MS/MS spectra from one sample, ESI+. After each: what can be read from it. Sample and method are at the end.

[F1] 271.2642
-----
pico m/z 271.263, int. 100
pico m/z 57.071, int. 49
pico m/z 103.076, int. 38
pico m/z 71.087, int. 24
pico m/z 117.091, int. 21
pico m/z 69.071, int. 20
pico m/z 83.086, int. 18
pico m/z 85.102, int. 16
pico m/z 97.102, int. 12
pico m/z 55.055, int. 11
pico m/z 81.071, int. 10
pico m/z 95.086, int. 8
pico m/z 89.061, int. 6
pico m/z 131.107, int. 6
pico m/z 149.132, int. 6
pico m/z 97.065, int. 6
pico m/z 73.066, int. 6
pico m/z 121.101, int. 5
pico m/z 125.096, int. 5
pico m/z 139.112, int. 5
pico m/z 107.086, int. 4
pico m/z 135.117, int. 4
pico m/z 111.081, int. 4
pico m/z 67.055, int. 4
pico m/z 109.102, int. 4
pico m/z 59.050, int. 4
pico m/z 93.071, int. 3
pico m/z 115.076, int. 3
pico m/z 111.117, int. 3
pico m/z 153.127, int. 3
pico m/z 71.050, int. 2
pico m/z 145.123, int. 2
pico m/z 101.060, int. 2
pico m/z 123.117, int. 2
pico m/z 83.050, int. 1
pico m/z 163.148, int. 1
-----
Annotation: Likely formula C17H34O2 ([M+H]+, ion C17H35O2+). It comes off at 418 s.
Chance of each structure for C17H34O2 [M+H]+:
Methyl hexadecanoate, CCCCCCCCCCCCCCCC(=O)OC, p=38%
not listed, p=62%
Peak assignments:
55.055 C4H7+
57.071 C4H9+
59.050 C3H7O+
67.055 C5H7+
69.071 C5H9+
71.087 C5H11+
73.066 C4H9O+
81.071 C6H9+
83.086 C6H11+
85.102 C6H13+
93.071 C7H9+
95.086 C7H11+
97.065 C6H9O+
97.102 C7H13+
103.076 C5H11O2+
107.086 C8H11+
109.102 C8H13+
111.081 C7H11O+
111.117 C8H15+
115.076 C6H11O2+
117.091 C6H13O2+
121.101 C9H13+
125.096 C8H13O+
131.107 C7H15O2+
135.117 C10H15+
139.112 C9H15O+
149.132 C11H17+
271.263 C17H35O2+ (precursor)

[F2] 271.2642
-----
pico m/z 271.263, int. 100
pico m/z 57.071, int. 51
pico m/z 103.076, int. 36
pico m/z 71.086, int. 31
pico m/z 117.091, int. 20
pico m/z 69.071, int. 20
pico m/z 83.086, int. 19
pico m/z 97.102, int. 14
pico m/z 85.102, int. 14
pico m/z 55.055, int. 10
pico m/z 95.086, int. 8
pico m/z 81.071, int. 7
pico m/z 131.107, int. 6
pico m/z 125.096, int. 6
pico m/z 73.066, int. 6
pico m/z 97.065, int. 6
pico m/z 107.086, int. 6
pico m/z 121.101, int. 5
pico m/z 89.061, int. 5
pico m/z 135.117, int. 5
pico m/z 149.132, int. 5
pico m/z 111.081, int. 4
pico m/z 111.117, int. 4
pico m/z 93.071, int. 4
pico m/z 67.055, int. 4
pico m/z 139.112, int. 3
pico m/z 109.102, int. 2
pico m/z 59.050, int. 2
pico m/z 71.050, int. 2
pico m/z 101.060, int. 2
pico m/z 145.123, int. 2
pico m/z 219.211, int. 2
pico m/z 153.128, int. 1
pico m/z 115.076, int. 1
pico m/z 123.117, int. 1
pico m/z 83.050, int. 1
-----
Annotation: Likely formula C17H34O2 ([M+H]+, ion C17H35O2+). Class: Fatty Acyls. It comes off at 419 s.
Chance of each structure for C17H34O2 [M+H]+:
Methyl hexadecanoate, CCCCCCCCCCCCCCCC(=O)OC, p=38%
not listed, p=62%
Peak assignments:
55.055 C4H7+
57.071 C4H9+
67.055 C5H7+
69.071 C5H9+
71.086 C5H11+
73.066 C4H9O+
81.071 C6H9+
83.086 C6H11+
85.102 C6H13+
93.071 C7H9+
95.086 C7H11+
97.065 C6H9O+
97.102 C7H13+
103.076 C5H11O2+
107.086 C8H11+
111.081 C7H11O+
111.117 C8H15+
117.091 C6H13O2+
121.101 C9H13+
125.096 C8H13O+
131.107 C7H15O2+
135.117 C10H15+
139.112 C9H15O+
149.132 C11H17+
271.263 C17H35O2+ (precursor)

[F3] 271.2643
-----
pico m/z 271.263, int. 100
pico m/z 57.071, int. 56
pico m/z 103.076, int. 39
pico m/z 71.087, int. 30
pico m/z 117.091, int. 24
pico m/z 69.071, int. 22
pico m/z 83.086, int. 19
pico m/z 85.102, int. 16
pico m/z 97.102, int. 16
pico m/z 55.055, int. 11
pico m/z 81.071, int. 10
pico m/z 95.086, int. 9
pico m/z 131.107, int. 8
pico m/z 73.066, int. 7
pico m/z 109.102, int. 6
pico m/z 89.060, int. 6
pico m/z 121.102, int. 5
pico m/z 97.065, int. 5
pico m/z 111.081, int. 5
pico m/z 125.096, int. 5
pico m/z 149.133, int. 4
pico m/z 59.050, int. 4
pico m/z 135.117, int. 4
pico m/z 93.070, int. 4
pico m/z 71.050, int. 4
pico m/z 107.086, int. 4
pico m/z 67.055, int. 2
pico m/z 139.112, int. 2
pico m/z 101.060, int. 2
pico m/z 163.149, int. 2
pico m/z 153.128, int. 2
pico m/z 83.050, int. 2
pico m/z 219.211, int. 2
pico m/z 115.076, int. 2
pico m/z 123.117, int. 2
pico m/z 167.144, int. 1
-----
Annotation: Likely formula C17H34O2 ([M+H]+, ion C17H35O2+). Class: Fatty Acyls. It comes off at 421 s.
Chance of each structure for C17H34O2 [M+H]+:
Methyl hexadecanoate, CCCCCCCCCCCCCCCC(=O)OC, p=38%
not listed, p=62%
Peak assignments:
55.055 C4H7+
57.071 C4H9+
59.050 C3H7O+
69.071 C5H9+
71.050 C4H7O+
71.087 C5H11+
73.066 C4H9O+
81.071 C6H9+
83.086 C6H11+
85.102 C6H13+
93.070 C7H9+
95.086 C7H11+
97.065 C6H9O+
97.102 C7H13+
103.076 C5H11O2+
107.086 C8H11+
109.102 C8H13+
111.081 C7H11O+
117.091 C6H13O2+
121.102 C9H13+
125.096 C8H13O+
131.107 C7H15O2+
135.117 C10H15+
149.133 C11H17+
271.263 C17H35O2+ (precursor)

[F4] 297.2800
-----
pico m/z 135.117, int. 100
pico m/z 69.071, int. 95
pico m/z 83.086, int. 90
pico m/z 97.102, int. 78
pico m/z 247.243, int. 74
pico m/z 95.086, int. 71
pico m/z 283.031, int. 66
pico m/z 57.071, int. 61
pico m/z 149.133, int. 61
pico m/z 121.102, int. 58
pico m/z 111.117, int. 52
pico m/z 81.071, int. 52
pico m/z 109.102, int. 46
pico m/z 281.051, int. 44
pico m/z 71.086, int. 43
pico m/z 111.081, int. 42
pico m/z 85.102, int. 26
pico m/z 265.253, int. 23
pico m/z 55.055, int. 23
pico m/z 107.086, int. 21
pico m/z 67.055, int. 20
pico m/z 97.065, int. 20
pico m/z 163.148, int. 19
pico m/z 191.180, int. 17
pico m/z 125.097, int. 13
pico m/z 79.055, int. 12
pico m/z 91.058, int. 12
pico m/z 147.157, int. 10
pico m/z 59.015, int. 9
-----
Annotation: Ion formula C19H37O2+; adduct and structure open. It comes off at 421 s.
Peak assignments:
55.055 C4H7+
57.071 C4H9+
67.055 C5H7+
69.071 C5H9+
71.086 C5H11+
79.055 C6H7+
81.071 C6H9+
83.086 C6H11+
85.102 C6H13+
95.086 C7H11+
97.065 C6H9O+
97.102 C7H13+
107.086 C8H11+
109.102 C8H13+
111.081 C7H11O+
111.117 C8H15+
121.102 C9H13+
125.097 C8H13O+
135.117 C10H15+
149.133 C11H17+
247.243 C18H31+ loss of CH6O2

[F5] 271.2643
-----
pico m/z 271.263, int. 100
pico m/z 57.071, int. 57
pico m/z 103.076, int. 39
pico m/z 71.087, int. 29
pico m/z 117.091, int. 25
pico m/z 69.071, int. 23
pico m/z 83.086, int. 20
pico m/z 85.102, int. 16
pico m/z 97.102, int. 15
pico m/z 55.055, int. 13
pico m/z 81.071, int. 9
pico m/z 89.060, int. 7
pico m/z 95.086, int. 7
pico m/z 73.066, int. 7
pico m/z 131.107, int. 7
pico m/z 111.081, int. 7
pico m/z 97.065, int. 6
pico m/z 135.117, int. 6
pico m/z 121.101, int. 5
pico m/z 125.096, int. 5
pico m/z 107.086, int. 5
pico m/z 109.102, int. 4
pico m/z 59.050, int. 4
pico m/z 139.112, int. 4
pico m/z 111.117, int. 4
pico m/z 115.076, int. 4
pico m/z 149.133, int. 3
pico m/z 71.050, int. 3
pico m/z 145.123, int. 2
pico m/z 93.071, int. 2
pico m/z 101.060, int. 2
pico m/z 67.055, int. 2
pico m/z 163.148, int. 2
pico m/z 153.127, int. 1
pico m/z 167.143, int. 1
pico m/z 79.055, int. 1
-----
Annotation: Likely formula C17H34O2 ([M+H]+, ion C17H35O2+). Class: Fatty Acyls. It comes off at 422 s.
Chance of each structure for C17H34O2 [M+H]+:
Methyl hexadecanoate, CCCCCCCCCCCCCCCC(=O)OC, p=38%
not listed, p=62%
Peak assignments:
55.055 C4H7+
57.071 C4H9+
59.050 C3H7O+
69.071 C5H9+
71.050 C4H7O+
71.087 C5H11+
73.066 C4H9O+
81.071 C6H9+
83.086 C6H11+
85.102 C6H13+
95.086 C7H11+
97.065 C6H9O+
97.102 C7H13+
103.076 C5H11O2+
107.086 C8H11+
109.102 C8H13+
111.081 C7H11O+
111.117 C8H15+
115.076 C6H11O2+
117.091 C6H13O2+
121.101 C9H13+
125.096 C8H13O+
131.107 C7H15O2+
135.117 C10H15+
139.112 C9H15O+
149.133 C11H17+
271.263 C17H35O2+ (precursor)

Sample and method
Sample origin: Streptomyces coelicolor
Acquired on: Diones UltiMate 3000
Preparation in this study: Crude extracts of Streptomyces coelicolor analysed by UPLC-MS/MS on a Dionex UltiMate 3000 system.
Data set: Streptomyces data August 2019
Repository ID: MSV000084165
